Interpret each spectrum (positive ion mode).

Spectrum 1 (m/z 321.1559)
strong (>30%): 321.1562 [C15H21N4O4+ precursor] 286.1187 [C15H16N3O3+ (H2O + NH3 lost)] 258.1239 [C14H16N3O2+ (CH5NO2 lost)] 135.0441 [C8H7O2+ (C7H14N4O2 lost)]
medium (5-30%): 262.1075 [C14H16NO4+ (CH5N3 lost)] 261.1235 [C14H17N2O3+ (CH4N2O lost)] 152.0821 [C7H10N3O+ (C8H11NO3 lost)] 98.0601 [C5H8NO+] 97.0760 [C5H9N2+] 72.0811 [C4H10N+]
weak (<5%): 233.1287 109.0649 70.0655 [C4H8N+]
Assignment: Ion formula C15H21N4O4+; adduct and structure open. (p = 1.00). RT = 120 s

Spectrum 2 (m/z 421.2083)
strong (>30%): 421.2089 [C20H29N4O6+ precursor] 70.0655 [C4H8N+]
medium (5-30%): 403.1985 [C20H27N4O5+ (H2O lost)] 253.1295 [C11H17N4O3+ (C9H12O3 lost)] 248.1285 [C14H18NO3+ (C6H11N3O3 lost)] 227.1507 [C10H19N4O2+ (C10H10O4 lost)] 210.1239 [C10H16N3O2+] 114.1027 [C5H12N3+] 114.0551 [C5H8NO2+] 98.0601 [C5H8NO+] 97.0762 [C5H9N2+] 97.0285 [C5H5O2+] 96.0444 [C5H6NO+] 72.0811 [C4H10N+]
weak (<5%): 290.1507 272.1397 247.1443 [C14H19N2O2+ (C6H10N2O4 lost)] 192.1135 156.0770 121.0650 116.0706 115.0864 [C5H11N2O+]
Assignment: Ion formula C20H29N4O6+; adduct and structure open. (p = 0.94). RT = 132 s

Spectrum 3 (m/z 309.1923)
strong (>30%): 309.1927 [C15H25N4O3+ precursor] 291.1817 [C15H23N4O2+ (H2O lost)] 245.0923 161.0598 [C10H9O2+ (C5H16N4O lost)] 157.1085 [C6H13N4O+ (C9H12O2 lost)] 84.0809 [C5H10N+]
medium (5-30%): 274.1551 [C15H20N3O2+ (H2O + NH3 lost)] 263.1029 232.1332 [C14H18NO2+ (CH7N3O lost)] 231.1495 [C14H19N2O+ (CH6N2O2 lost)] 218.0815 173.1400 [C7H17N4O+ (C8H8O2 lost)] 115.0867 [C5H11N2O+ (C10H14N2O2 lost)] 114.1026 [C5H12N3+ (C10H13NO3 lost)] 98.0601 [C5H8NO+] 72.0811 [C4H10N+]
weak (<5%): 291.1244 277.2169 156.1130 131.1293 [C5H15N4+ (C10H10O3 lost)] 114.0912 70.0655
Assignment: C15H25N4O3+; most likely C15H24N4O3 as [M+H]+. No structure assigned. (p = 0.88). RT = 117 s.
Chance of each structure for C15H24N4O3 [M+H]+: COc1ccc(C(O)CC(=O)NCCCCNC(=N)N)cc1 (in silico), p=9% | COc1cccc(C(O)CC(=O)NCCCCNC(=N)N)c1 (in silico), p=5% | other, p=86%

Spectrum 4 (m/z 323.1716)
strong (>30%): 323.1729 [C15H23N4O4+ precursor] 289.1183 157.1085 [C6H13N4O+ (C9H10O3 lost)] 135.0440 [C8H7O2+ (C7H16N4O2 lost)]
medium (5-30%): 264.1231 [C14H18NO4+ (CH5N3 lost)] 263.1391 [C14H19N2O3+ (CH4N2O lost)] 165.0547 [C9H9O3+ (C6H14N4O lost)] 149.0598 [C9H9O2+ (C6H14N4O2 lost)] 131.1292 [C5H15N4+ (C10H8O4 lost)] 128.0706 [C6H10NO2+ (C9H13N3O2 lost)] 115.0866 [C5H11N2O+] 114.1026 [C5H12N3+] 98.0601 [C5H8NO+] 72.0811 [C4H10N+]
weak (<5%): 306.1449 [C15H20N3O4+ (NH3 lost)] 281.1495 [C14H21N2O4+ (CH2N2 lost)] 167.0703 [C9H11O3+ (C6H12N4O lost)] 121.0646 [C8H9O+] 97.0761 [C5H9N2+] 73.0651 [C4H9O+] 70.0655 [C4H8N+] 60.0561
Assignment: C15H23N4O4+; most likely C15H22N4O4 as [M+H]+. No structure assigned. (p = 0.99). RT = 140 s.
Chance of each structure for C15H22N4O4 [M+H]+: COc1ccc(C(=O)C(O)C(=O)NCCCCNC(=N)N)cc1 (in silico), p=19% | other, p=81%

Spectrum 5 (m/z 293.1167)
strong (>30%): 293.1154 [C11H21N2O5S+ precursor] 180.0654 [C9H10NO3+ (C2H11NO2S lost)] 149.0744 [C5H13N2OS+ (C6H8O4 lost)]
medium (5-30%): 278.1344 247.1075 198.0761 [C9H12NO4+ (C2H9NOS lost)] 175.0536 [C6H11N2O2S+ (C5H10O3 lost)] 135.0441 [C8H7O2+ (C3H14N2O3S lost)] 132.0477 [C5H10NOS+ (C6H11NO4 lost)] 131.0638 [C5H11N2S+ (C6H10O5 lost)] 127.0391 [C6H7O3+ (C5H14N2O2S lost)] 126.0549 [C6H8NO2+ (C5H13NO3S lost)] 120.0478 [C4H10NOS+ (C7H11NO4 lost)] 109.0649 [C7H9O+ (C4H12N2O4S lost)] 103.0390 [C4H7O3+ (C7H14N2O2S lost)] 102.0372 [C4H8NS+ (C7H13NO5 lost)] 99.0440 [C5H7O2+ (C6H14N2O3S lost)] 95.0856 [C7H11+ (C4H10N2O5S lost)] 85.0286 [C4H5O2+] 81.0701 [C6H9+] 78.0374 [C2H8NS+] 70.0655 [C4H8N+]
Assignment: Ion formula C11H21N2O5S+; adduct and structure open. (p = 0.91). RT = 147 s

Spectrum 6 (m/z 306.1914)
strong (>30%): 306.1919 [C14H28NO6+ precursor] 246.1701 [C12H24NO4+ (C2H4O2 lost)] 228.1596 [C12H22NO3+ (C2H6O3 lost)] 210.1490 [C12H20NO2+ (C2H8O4 lost)]
medium (5-30%): 288.1819 270.1701 [C14H24NO4+ (2 H2O lost)] 252.1596 [C14H22NO3+ (3 H2O lost)] 244.1909 [C13H26NO3+ (CH2O3 lost)] 226.1803 [C13H24NO2+ (CH4O4 lost)] 132.0656 [C5H10NO3+ (C9H18O3 lost)] 114.0551 [C5H8NO2+ (C9H20O4 lost)] 72.0447 [C3H6NO+] 70.0655 [C4H8N+] 62.0605 [C2H8NO+]
weak (<5%): 191.1063 182.1539 163.1120 157.1083 121.1013 98.0601 93.0702 81.0700
Assignment: C14H28NO6+; most likely C14H27NO6 as [M+H]+. No structure assigned. (p = 0.98). RT = 138 s

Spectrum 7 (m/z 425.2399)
strong (>30%): 425.2397 [C20H33N4O6+ precursor] 100.0757 [C5H10NO+]
medium (5-30%): 290.1501 [C15H20N3O3+ (C5H13NO3 lost)] 289.1876 [C12H25N4O4+ (C8H8O2 lost)] 265.1549 [C14H21N2O3+ (C6H12N2O3 lost)] 257.1613 [C11H21N4O3+ (C9H12O3 lost)] 248.1281 [C14H18NO3+ (C6H15N3O3 lost)] 247.1440 [C14H19N2O2+ (C6H14N2O4 lost)] 240.1345 [C11H18N3O3+ (C9H15NO3 lost)] 231.1815 [C10H23N4O2+ (C10H10O4 lost)] 214.1551 [C10H20N3O2+] 151.0754 [C9H11O2+] 130.0864 [C6H12NO2+] 118.0863 [C5H12NO2+] 115.0866 [C5H11N2O+] 114.1026 [C5H12N3+] 98.0601 [C5H8NO+] 97.0761 [C5H9N2+] 83.0493 [C5H7O+] 82.0653 [C5H8N+] 72.0811 [C4H10N+] 70.0654 [C4H8N+]
Assignment: C20H33N4O6+; most likely C20H32N4O6 as [M+H]+. No structure assigned. (p = 0.92). RT = 122 s

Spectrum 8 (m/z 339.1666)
strong (>30%): 321.1557 [C15H21N4O4+ (H2O lost)] 135.0440 [C8H7O2+]
medium (5-30%): 286.1185 [C15H16N3O3+ (2 H2O + NH3 lost)] 262.1075 [C14H16NO4+ (CH7N3O lost)] 261.1235 [C14H17N2O3+ (CH6N2O2 lost)] 258.1237 [C14H16N3O2+ (CH7NO3 lost)] 152.0818 [C7H10N3O+ (C8H13NO4 lost)] 146.0922 [C5H12N3O2+ (C10H11NO3 lost)] 98.0600 [C5H8NO+]
weak (<5%): 131.1292 [C5H15N4+] 100.0757 97.0760 [C5H9N2+] 72.0810 [C4H10N+] 70.0654
Assignment: C15H23N4O5+; most likely C15H22N4O5 as [M+H]+. No structure assigned. (p = 0.94). RT = 116 s

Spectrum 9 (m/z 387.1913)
strong (>30%): 387.1930 [C21H27N2O5+ precursor] 369.1808 [C21H25N2O4+ (H2O lost)] 86.0965 [C5H12N+]
medium (5-30%): 161.0919 [C6H13N2O3+] 116.0705 [C5H10NO2+] 84.0809 [C5H10N+] 72.0811 [C4H10N+] 70.0655 [C4H8N+]
weak (<5%): 326.1388 [C19H20NO4+ (C2H7NO lost)] 309.1600 207.1376 199.1805 199.1439 189.1233 171.1488 [C9H19N2O+] 167.1181 159.0763 144.0656 [C6H10NO3+]
Assignment: C21H27N2O5+; most likely C21H26N2O5 as [M+H]+. No structure assigned. (p = 0.98). RT = 135 s

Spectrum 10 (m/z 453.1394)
strong (>30%): 357.0969 [C19H17O7+ (C2H8O4 lost)] 259.0602 [C14H11O5+ (C7H14O6 lost)] 229.0496 [C13H9O4+]
medium (5-30%): 417.1170 [C21H21O9+ (2 H2O lost)] 333.0964 [C17H17O7+ (C4H8O4 lost)] 329.1019 [C18H17O6+ (C3H8O5 lost)] 325.0711 [C18H13O6+ (C3H12O5 lost)] 313.0705 307.0601 [C18H11O5+ (C3H14O6 lost)] 303.0860 [C16H15O6+ (C5H10O5 lost)] 283.0605 269.0810 [C16H13O4+ (C5H12O7 lost)] 255.0653 [C15H11O4+ (C6H14O7 lost)] 75.0443 [C3H7O2+] 70.0655
weak (<5%): 399.1074 [C21H19O8+ (3 H2O lost)] 369.0979 343.0821 [C18H15O7+ (C3H10O4 lost)] 315.0874 297.0769 285.0757 241.0497 [C14H9O4+]
Assignment: C21H25O11+; most likely C21H24O11 as [M+H]+. No structure assigned. (p = 0.95). RT = 146 s

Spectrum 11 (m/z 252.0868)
strong (>30%): 134.0448 [C4H8NO4+ (piece *NC(CC(=O)O)C(=O)O)] 91.0543 [C7H7+ benzyl/tropylium] 88.0394 [C3H6NO2+ (C9H8O3 lost)]
medium (5-30%): 234.0760 [C12H12NO4+ (H2O lost)] 116.0343 [C4H6NO3+ (C8H8O2 lost)] 74.0239 [C2H4NO2+ (C10H10O3 lost)]
weak (<5%): 252.0879 [C12H14NO5+ precursor] 206.0807 [C11H12NO3+ (CH2O2 lost)] 136.0758 [C8H10NO+ (piece *NC(=O)Cc1ccccc1)]
Assignment: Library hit: Phenylacetylaspartic acid; C12H13NO5; [M+H]+; O=C(O)CC(NC(=O)Cc1ccccc1)C(=O)O. RT = 126 s

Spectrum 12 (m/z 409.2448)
strong (>30%): 409.2446 [C20H33N4O5+ precursor] 115.0866 [C5H11N2O+] 114.1026 [C5H12N3+] 98.0601 [C5H8NO+]
medium (5-30%): 290.1500 [C15H20N3O3+ (C5H13NO2 lost)] 273.1922 [C12H25N4O3+ (C8H8O2 lost)] 248.1282 [C14H18NO3+ (C6H15N3O2 lost)] 247.1440 [C14H19N2O2+ (C6H14N2O3 lost)] 241.1659 [C11H21N4O2+ (C9H12O3 lost)] 215.1867 [C10H23N4O+ (C10H10O4 lost)] 157.1085 [C6H13N4O+] 151.0753 [C9H11O2+] 131.1293 [C5H15N4+] 130.0863 [C6H12NO2+] 129.1021 [C6H13N2O+] 121.0648 [C8H9O+] 97.0760 [C5H9N2+] 72.0811 [C4H10N+] 70.0654 [C4H8N+]
weak (<5%): 272.1392 265.1550 [C14H21N2O3+ (C6H12N2O2 lost)] 89.1074 [C4H13N2+]
Assignment: C20H33N4O5+; most likely C20H32N4O5 as [M+H]+. No structure assigned. (p = 0.75). RT = 139 s

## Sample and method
Source given for the study: environmental samples
Instrument: Q Exactive
Study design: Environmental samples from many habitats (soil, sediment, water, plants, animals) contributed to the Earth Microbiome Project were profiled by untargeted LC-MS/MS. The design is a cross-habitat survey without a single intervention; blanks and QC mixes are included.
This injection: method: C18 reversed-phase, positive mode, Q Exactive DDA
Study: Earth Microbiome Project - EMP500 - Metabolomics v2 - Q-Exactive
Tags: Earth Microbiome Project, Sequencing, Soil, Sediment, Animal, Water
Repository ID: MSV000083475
